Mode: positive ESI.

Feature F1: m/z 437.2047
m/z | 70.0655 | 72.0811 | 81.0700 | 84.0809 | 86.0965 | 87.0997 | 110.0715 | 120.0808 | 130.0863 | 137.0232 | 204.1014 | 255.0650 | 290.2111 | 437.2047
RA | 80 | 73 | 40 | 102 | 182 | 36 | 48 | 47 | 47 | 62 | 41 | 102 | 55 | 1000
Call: Ion C23H30N2NaO5+, likely [M+Na]+ of C23H30N2O5; structure open. This ion alone may not settle the call. Observed at 165 s.
Peak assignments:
- 70.0655 = C4H8N+
- 72.0811 = C4H10N+
- 81.0700 = C6H9+
- 84.0809 = C5H10N+
- 86.0965 = C5H12N+
- 120.0808 = C8H10N+
- 130.0863 = C6H12NO2+
- 137.0232 = C7H5O3+
- 204.1014 = C12H14NO2+
- 255.0650 = C15H11O4+
- 290.2111 = C18H28NO2+
- 437.2047 = precursor

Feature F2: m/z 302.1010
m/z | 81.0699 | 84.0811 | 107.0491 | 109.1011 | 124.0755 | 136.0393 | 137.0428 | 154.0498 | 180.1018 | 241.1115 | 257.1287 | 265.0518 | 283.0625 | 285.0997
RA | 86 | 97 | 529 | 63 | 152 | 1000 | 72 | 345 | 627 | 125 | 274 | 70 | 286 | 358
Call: Ion C16H16NO5+, likely [M+H]+ of C16H15NO5; structure open. Observed at 167 s.
Peak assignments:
- 81.0699 = C6H9+
- 84.0811 = C5H10N+
- 107.0491 = C7H7O+
- 124.0755 = C7H10NO+
- 136.0393 = C7H6NO2+
- 154.0498 = C7H8NO3+
- 285.0997 = C16H15NO4+•

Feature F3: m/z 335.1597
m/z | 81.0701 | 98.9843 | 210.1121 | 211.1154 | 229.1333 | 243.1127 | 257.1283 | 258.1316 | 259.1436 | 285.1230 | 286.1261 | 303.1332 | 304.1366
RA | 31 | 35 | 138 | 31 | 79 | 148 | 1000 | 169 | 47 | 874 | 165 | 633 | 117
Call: Ion C17H23N2O5+, likely [M+H]+ of C17H22N2O5; structure open. Observed at 181 s.
Peak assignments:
- 210.1121 = C11H16NO3+
- 229.1333 = C14H17N2O+
- 243.1127 = C14H15N2O2+ (C3H8O3 lost)
- 257.1283 = C15H17N2O2+ (C2H6O3 lost)
- 259.1436 = C15H19N2O2+ (C2H4O3 lost)
- 285.1230 = C16H17N2O3+ (CH6O2 lost)
- 303.1332 = C16H19N2O4+ (CH4O lost)

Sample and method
Source: Mus musculus
MS platform: Q Exactive
Preparation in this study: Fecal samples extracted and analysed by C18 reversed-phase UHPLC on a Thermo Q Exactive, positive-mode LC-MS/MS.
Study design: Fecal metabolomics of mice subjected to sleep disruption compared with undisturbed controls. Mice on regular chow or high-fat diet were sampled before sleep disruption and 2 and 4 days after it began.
Sample: method: C18 RP UHPLC, Q Exactive, positive mode; material: feces; latitude and longitude as deposited: 42.06 N, 87.67 W; time: before sleep disruption; treatment: control (no sleep disruption); strain: C57BL/6N; medium: regular chow diet
Title: ONR MouseStudy
MassIVE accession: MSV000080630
